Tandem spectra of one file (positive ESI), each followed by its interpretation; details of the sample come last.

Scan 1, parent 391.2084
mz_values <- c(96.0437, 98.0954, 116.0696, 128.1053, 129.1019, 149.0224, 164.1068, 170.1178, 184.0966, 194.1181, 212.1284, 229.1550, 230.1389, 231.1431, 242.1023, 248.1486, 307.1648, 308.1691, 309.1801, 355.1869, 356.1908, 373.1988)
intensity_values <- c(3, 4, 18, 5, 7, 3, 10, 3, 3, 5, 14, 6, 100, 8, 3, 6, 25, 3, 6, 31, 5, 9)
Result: C17H31N2O8+; most likely C17H30N2O8 as [M+H]+. No structure assigned. Eluted at 108 s.
Chance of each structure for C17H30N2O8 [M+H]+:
- CC(C)CC(NCC(=O)C(O)C(O)C(O)CO)C(=O)N1CCCC1C(=O)O (in silico) (17%)
- CCC(C)C(NCC(=O)C(O)C(O)C(O)CO)C(=O)N1CCCC1C(=O)O (in silico) (3%)
- other (80%)
Annotated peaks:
- 373.1988 C17H29N2O7+ (H2O lost)
- 355.1869 C17H27N2O6+ (2 H2O lost)
- 309.1801 C16H25N2O4+ (CH6O4 lost)
- 307.1648 C16H23N2O4+ (CH8O4 lost)
- 248.1486 C11H22NO5+
- 230.1389 C11H20NO4+
- 229.1550 C11H21N2O3+
- 212.1284 C11H18NO3+
- 194.1181 C11H16NO2+
- 164.1068 C10H14NO+
- 129.1019 C6H13N2O+
- 128.1053 C7H14NO+
- 116.0696 C5H10NO2+
- 98.0954 C6H12N+

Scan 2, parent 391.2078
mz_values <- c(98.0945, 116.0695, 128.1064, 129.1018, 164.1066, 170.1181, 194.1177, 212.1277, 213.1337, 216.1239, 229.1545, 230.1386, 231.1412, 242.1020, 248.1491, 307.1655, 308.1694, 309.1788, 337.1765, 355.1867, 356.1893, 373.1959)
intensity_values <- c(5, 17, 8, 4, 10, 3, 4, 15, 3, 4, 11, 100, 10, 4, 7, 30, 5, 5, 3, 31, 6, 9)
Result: C17H31N2O8+; most likely C17H30N2O8 as [M+H]+. No structure assigned. Likely class: Carboxylic acids and derivatives. Eluted at 113 s.
Chance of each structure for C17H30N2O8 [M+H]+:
- CC(C)CC(NCC(=O)C(O)C(O)C(O)CO)C(=O)N1CCCC1C(=O)O (in silico) (17%)
- CCC(C)C(NCC(=O)C(O)C(O)C(O)CO)C(=O)N1CCCC1C(=O)O (in silico) (3%)
- other (80%)
Annotated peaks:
- 373.1959 C17H29N2O7+ (H2O lost)
- 355.1867 C17H27N2O6+ (2 H2O lost)
- 309.1788 C16H25N2O4+ (CH6O4 lost)
- 307.1655 C16H23N2O4+ (CH8O4 lost)
- 248.1491 C11H22NO5+
- 242.1020 C11H16NO5+
- 230.1386 C11H20NO4+
- 229.1545 C11H21N2O3+
- 216.1239 C10H18NO4+
- 212.1277 C11H18NO3+
- 194.1177 C11H16NO2+
- 164.1066 C10H14NO+
- 129.1018 C6H13N2O+
- 128.1064 C7H14NO+
- 116.0695 C5H10NO2+
- 98.0945 C6H12N+

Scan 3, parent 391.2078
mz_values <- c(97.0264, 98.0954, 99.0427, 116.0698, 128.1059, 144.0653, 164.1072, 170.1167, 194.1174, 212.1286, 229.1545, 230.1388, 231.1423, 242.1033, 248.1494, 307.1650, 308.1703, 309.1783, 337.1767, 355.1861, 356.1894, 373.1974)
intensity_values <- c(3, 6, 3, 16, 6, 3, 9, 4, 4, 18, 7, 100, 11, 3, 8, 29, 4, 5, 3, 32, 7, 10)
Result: C17H31N2O8+; most likely C17H30N2O8 as [M+H]+. No structure assigned. Eluted at 116 s.
Chance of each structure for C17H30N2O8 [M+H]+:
- CC(C)CC(NCC(=O)C(O)C(O)C(O)CO)C(=O)N1CCCC1C(=O)O (in silico) (17%)
- CCC(C)C(NCC(=O)C(O)C(O)C(O)CO)C(=O)N1CCCC1C(=O)O (in silico) (3%)
- other (80%)
Annotated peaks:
- 373.1974 C17H29N2O7+ (H2O lost)
- 355.1861 C17H27N2O6+ (2 H2O lost)
- 309.1783 C16H25N2O4+ (CH6O4 lost)
- 307.1650 C16H23N2O4+ (CH8O4 lost)
- 248.1494 C11H22NO5+
- 230.1388 C11H20NO4+
- 229.1545 C11H21N2O3+
- 212.1286 C11H18NO3+
- 164.1072 C10H14NO+
- 128.1059 C7H14NO+
- 116.0698 C5H10NO2+
- 98.0954 C6H12N+

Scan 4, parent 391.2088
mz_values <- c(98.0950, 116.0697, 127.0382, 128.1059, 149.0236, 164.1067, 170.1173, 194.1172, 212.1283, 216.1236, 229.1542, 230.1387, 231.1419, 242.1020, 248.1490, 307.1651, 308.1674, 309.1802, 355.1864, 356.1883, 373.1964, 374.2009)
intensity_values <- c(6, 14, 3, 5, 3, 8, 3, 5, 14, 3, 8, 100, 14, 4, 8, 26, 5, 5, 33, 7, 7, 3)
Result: C17H31N2O8+; most likely C17H30N2O8 as [M+H]+. No structure assigned. Likely class: Carboxylic acids and derivatives. Eluted at 117 s.
Chance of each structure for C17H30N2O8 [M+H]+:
- CC(C)CC(NCC(=O)C(O)C(O)C(O)CO)C(=O)N1CCCC1C(=O)O (in silico) (17%)
- CCC(C)C(NCC(=O)C(O)C(O)C(O)CO)C(=O)N1CCCC1C(=O)O (in silico) (3%)
- other (80%)
Annotated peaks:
- 373.1964 C17H29N2O7+ (H2O lost)
- 355.1864 C17H27N2O6+ (2 H2O lost)
- 309.1802 C16H25N2O4+ (CH6O4 lost)
- 307.1651 C16H23N2O4+ (CH8O4 lost)
- 248.1490 C11H22NO5+
- 242.1020 C11H16NO5+
- 230.1387 C11H20NO4+
- 229.1542 C11H21N2O3+
- 212.1283 C11H18NO3+
- 194.1172 C11H16NO2+
- 164.1067 C10H14NO+
- 128.1059 C7H14NO+
- 116.0697 C5H10NO2+
- 98.0950 C6H12N+

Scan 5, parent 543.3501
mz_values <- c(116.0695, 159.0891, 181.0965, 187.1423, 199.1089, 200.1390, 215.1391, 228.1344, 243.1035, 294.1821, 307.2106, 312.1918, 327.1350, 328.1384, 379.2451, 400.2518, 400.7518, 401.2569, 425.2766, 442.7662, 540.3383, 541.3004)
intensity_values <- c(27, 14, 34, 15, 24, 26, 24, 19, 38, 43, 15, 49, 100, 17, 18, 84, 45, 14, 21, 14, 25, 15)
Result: No annotation. Eluted at 312 s.

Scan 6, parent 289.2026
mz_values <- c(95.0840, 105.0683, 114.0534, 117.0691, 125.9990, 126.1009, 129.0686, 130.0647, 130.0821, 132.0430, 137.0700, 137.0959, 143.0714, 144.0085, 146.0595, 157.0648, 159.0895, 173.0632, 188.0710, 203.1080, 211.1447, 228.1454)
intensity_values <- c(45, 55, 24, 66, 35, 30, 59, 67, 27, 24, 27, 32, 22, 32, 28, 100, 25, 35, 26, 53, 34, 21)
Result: Unknown. Eluted at 328 s.

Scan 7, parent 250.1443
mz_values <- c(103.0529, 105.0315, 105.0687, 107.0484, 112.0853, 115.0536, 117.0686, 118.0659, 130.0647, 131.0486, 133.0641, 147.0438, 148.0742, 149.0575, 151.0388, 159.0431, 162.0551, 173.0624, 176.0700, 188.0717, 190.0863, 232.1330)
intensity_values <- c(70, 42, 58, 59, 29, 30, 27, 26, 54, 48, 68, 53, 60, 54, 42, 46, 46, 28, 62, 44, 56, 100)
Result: Ion formula C14H20NO3+; adduct and structure open. Eluted at 342 s.
Annotated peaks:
- 232.1330 C14H18NO2+ (H2O lost)
- 190.0863 C11H12NO2+ (C3H8O lost)
- 188.0717 C11H10NO2+ (C3H10O lost)
- 176.0700 C10H10NO2+ (C4H10O lost)
- 162.0551 C9H8NO2+ (C5H12O lost)
- 151.0388 C8H7O3+ (C6H13N lost)
- 149.0575 C9H9O2+
- 148.0742 C9H10NO+
- 147.0438 C9H7O2+
- 133.0641 C9H9O+
- 131.0486 C9H7O+
- 130.0647 C9H8N+
- 118.0659 C8H8N+
- 117.0686 C9H9+
- 115.0536 C9H7+
- 107.0484 C7H7O+
- 105.0687 C8H9+
- 105.0315 C7H5O+
- 103.0529 C8H7+

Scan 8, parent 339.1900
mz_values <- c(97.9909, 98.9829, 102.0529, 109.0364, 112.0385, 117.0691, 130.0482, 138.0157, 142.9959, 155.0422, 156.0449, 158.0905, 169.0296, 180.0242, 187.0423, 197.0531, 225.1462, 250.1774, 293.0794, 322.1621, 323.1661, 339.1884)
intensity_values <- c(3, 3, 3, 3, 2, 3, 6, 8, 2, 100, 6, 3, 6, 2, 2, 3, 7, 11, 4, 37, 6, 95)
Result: C15H28N2NaO5+; most likely C15H28N2O5 as [M+Na]+. No structure assigned. Eluted at 422 s.
Chance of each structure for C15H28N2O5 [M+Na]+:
- 3-hydroxyundecanoyl asparagine, CCCCCCCCC(O)CC(=O)NC(CC(N)=O)C(=O)O (in silico) (19%)
- other (81%)
Annotated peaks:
- 339.1884 precursor
- 322.1621 C15H25NNaO5+ (NH3 lost)
- 155.0422 C4H8N2NaO3+
- 138.0157 C4H5NNaO3+

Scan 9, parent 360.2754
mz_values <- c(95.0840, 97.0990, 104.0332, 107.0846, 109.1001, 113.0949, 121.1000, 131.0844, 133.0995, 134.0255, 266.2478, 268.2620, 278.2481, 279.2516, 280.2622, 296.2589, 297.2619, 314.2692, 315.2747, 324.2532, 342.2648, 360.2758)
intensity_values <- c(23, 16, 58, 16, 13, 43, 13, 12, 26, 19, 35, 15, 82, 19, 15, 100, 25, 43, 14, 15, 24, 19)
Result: C19H38NO5+; most likely C19H37NO5 as [M+H]+. No structure assigned. Eluted at 471 s.
Chance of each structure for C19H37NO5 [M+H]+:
- 2-amino-3-hydroxy-2-(hydroxymethyl)-12-oxooctadecanoic acid, CCCCCCC(=O)CCCCCCCCC(O)C(N)(CO)C(=O)O (43%)
- CCCCCCCCCCCC=CCC(O)C(O)C(N)(CO)C(=O)O (in silico) (3%)
- other (54%)
Annotated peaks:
- 360.2758 precursor
- 342.2648 C19H36NO4+ (H2O lost)
- 324.2532 C19H34NO3+ (2 H2O lost)
- 314.2692 C18H36NO3+ (CH2O2 lost)
- 296.2589 C18H34NO2+ (CH2O2 + H2O lost)
- 280.2622 C18H34NO+ (CH4O4 lost)
- 278.2481 C18H32NO+ (CH6O4 lost)
- 268.2620 C17H34NO+ (C2H4O4 lost)
- 266.2478 C17H32NO+ (C2H6O4 lost)
- 133.0995 C10H13+
- 131.0844 C10H11+
- 121.1000 C9H13+
- 113.0949 C7H13O+
- 109.1001 C8H13+
- 107.0846 C8H11+
- 104.0332 C3H6NO3+
- 97.0990 C7H13+
- 95.0840 C7H11+

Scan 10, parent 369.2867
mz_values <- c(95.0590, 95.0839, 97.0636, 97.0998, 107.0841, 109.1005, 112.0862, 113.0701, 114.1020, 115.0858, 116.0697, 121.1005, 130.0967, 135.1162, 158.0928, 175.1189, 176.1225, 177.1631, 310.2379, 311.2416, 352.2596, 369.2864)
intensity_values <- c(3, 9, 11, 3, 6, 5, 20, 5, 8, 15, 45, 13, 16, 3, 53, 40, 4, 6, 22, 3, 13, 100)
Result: C19H37N4O3+; most likely C19H36N4O3 as [M+H]+. No structure assigned. Likely class: Carboxylic acids and derivatives. Eluted at 475 s.
Annotated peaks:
- 369.2864 precursor
- 352.2596 C19H34N3O3+ (NH3 lost)
- 310.2379 C18H32NO3+ (CH5N3 lost)
- 177.1631 C13H21+
- 175.1189 C6H15N4O2+
- 135.1162 C10H15+
- 130.0967 C5H12N3O+
- 121.1005 C9H13+
- 116.0697 C5H10NO2+
- 115.0858 C5H11N2O+
- 114.1020 C5H12N3+
- 113.0701 C5H9N2O+
- 112.0862 C5H10N3+
- 109.1005 C8H13+
- 107.0841 C8H11+
- 97.0998 C7H13+
- 97.0636 C6H9O+
- 95.0839 C7H11+
- 95.0590 C5H7N2+

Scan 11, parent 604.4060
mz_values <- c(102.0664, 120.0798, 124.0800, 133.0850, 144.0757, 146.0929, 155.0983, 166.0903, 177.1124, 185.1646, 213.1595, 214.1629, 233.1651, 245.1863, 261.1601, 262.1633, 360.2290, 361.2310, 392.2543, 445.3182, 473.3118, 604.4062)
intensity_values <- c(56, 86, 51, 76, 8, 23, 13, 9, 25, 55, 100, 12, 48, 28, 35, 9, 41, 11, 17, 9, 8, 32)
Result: C32H54N5O6+; most likely C32H53N5O6 as [M+H]+. No structure assigned. Eluted at 476 s.
Annotated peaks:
- 604.4062 precursor
- 392.2543 C21H34N3O4+
- 360.2290 C20H30N3O3+
- 233.1651 C14H21N2O+
- 213.1595 C11H21N2O2+
- 185.1646 C10H21N2O+
- 144.0757 C5H10N3O2+
- 120.0798 C8H10N+
- 102.0664 C3H8N3O+

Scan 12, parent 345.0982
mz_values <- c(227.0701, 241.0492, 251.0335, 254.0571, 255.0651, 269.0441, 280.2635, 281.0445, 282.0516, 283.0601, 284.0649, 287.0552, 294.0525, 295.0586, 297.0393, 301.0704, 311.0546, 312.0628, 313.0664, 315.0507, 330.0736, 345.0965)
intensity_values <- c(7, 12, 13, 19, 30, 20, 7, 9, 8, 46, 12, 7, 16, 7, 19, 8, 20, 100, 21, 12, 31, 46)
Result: C18H17O7+; most likely C18H16O7 as [M+H]+. No structure assigned. Eluted at 484 s.
Annotated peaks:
- 345.0965 precursor
- 315.0507 C16H11O7+ (C2H6 lost)
- 311.0546 C17H11O6+ (CH6O lost)
- 301.0704 C16H13O6+ (C2H4O lost)
- 297.0393 C16H9O6+ (C2H8O lost)
- 287.0552 C15H11O6+ (C3H6O lost)
- 283.0601 C16H11O5+ (C2H6O2 lost)
- 281.0445 C16H9O5+ (C2H8O2 lost)
- 269.0441 C15H9O5+ (C3H8O2 lost)
- 255.0651 C15H11O4+ (C3H6O3 lost)
- 241.0492 C14H9O4+
- 227.0701 C14H11O3+

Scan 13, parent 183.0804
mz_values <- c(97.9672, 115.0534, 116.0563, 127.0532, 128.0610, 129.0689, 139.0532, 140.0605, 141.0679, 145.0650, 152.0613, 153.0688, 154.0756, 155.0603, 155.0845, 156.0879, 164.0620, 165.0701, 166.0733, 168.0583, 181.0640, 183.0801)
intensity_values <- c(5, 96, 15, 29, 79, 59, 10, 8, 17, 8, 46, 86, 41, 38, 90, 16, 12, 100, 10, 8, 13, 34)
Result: Ion formula C13H11O+; adduct and structure open. Eluted at 498 s.
Annotated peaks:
- 183.0801 precursor
- 165.0701 C13H9+ (H2O lost)
- 155.0845 C12H11+ (CO lost)
- 153.0688 C12H9+ (CH2O lost)
- 145.0650 C10H9O+ (C3H2 lost)
- 141.0679 C11H9+ (C2H2O lost)
- 139.0532 C11H7+ (C2H4O lost)
- 129.0689 C10H9+ (C3H2O lost)
- 127.0532 C10H7+ (C3H4O lost)
- 115.0534 C9H7+ (C4H4O lost)

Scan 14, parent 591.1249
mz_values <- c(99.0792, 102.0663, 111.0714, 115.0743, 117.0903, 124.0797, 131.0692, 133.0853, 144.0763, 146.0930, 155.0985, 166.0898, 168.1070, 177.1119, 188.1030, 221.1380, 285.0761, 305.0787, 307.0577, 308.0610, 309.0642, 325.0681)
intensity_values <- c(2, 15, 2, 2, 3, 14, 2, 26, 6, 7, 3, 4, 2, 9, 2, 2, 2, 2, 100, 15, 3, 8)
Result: Ion formula C32H24NaO10+; adduct and structure open. Eluted at 513 s.

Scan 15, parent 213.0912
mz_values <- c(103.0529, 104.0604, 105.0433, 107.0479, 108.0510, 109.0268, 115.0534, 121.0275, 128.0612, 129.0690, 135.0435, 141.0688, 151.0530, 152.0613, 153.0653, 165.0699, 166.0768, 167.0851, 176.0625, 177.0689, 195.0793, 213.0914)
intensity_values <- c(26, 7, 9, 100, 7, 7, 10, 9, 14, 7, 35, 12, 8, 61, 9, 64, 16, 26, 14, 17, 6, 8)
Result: Ion formula C14H13O2+; adduct and structure open. Eluted at 526 s.
Annotated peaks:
- 213.0914 precursor
- 195.0793 C14H11O+ (H2O lost)
- 177.0689 C14H9+ (2 H2O lost)
- 167.0851 C13H11+ (CH2O2 lost)
- 165.0699 C13H9+ (CH4O2 lost)
- 151.0530 C12H7+ (C2H6O2 lost)
- 141.0688 C11H9+ (C3H4O2 lost)
- 135.0435 C8H7O2+ (C6H6 lost)
- 129.0690 C10H9+ (C4H4O2 lost)
- 121.0275 C7H5O2+ (C7H8 lost)
- 115.0534 C9H7+ (C5H6O2 lost)
- 109.0268 C6H5O2+
- 107.0479 C7H7O+
- 103.0529 C8H7+

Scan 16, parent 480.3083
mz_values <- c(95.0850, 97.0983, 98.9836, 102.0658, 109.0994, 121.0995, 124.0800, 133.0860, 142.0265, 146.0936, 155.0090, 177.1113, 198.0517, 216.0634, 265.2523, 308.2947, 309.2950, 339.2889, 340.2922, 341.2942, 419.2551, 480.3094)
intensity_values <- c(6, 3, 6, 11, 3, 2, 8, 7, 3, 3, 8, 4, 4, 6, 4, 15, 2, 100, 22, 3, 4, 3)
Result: Level 3: C23H46NO7P | [M+H]+ | LPE 18:1 or isomer. Eluted at 656 s.
Annotated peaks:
- 480.3094 precursor
- 339.2889 C21H39O3+
- 308.2947 C20H38NO+
- 265.2523 C18H33O+
- 155.0090 C3H8O5P+
- 121.0995 C9H13+
- 109.0994 C8H13+
- 98.9836 H4O4P+
- 95.0850 C7H11+

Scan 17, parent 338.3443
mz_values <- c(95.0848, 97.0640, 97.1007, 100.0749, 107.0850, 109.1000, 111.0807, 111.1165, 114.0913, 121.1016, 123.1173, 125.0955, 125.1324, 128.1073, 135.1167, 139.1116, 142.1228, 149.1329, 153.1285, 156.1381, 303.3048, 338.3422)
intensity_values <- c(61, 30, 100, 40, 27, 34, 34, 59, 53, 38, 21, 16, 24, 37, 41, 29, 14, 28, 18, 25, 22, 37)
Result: [M+H]+ of FA 22:1 amide, C22H43NO. Eluted at 874 s.
Annotated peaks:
- 338.3422 precursor
- 303.3048 C22H39+ (H2O + NH3 lost)
- 156.1381 C9H18NO+
- 149.1329 C11H17+
- 142.1228 C8H16NO+
- 139.1116 C9H15O+
- 135.1167 C10H15+
- 128.1073 C7H14NO+
- 125.1324 C9H17+
- 125.0955 C8H13O+
- 123.1173 C9H15+
- 121.1016 C9H13+
- 114.0913 C6H12NO+
- 111.1165 C8H15+
- 111.0807 C7H11O+
- 109.1000 C8H13+
- 107.0850 C8H11+
- 100.0749 C5H10NO+
- 97.1007 C7H13+
- 97.0640 C6H9O+
- 95.0848 C7H11+

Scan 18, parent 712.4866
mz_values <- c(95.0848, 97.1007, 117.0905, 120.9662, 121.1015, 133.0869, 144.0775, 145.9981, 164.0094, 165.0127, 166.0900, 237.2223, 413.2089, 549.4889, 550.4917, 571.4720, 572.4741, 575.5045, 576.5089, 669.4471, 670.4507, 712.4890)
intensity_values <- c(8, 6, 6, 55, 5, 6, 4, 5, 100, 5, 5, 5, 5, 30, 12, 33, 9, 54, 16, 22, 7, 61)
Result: C37H72NNaO8P+; most likely C37H72NO8P as [M+Na]+. No structure assigned. Eluted at 888 s.
Annotated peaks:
- 712.4890 precursor
- 669.4471 C35H67NaO8P+ (C2H5N lost)
- 571.4720 C35H64NaO4+
- 549.4889 C35H65O4+
- 237.2223 C16H29O+
- 144.0775 C8H11NNa+
- 121.1015 C9H13+
- 120.9662 C2H2O4P+
- 117.0905 C6H13O2+
- 97.1007 C7H13+
- 95.0848 C7H11+

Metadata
Organism or sample type: Photorhabdus or Xenorhabdus
Instrument: impact
Preparation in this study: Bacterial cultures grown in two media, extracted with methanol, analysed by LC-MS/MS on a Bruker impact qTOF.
Method: Bruker impact qTOF LC-MS/MS
Extract: methanol
Material: bacterial culture extract
Data set: PhotoXeno Thai screen
MassIVE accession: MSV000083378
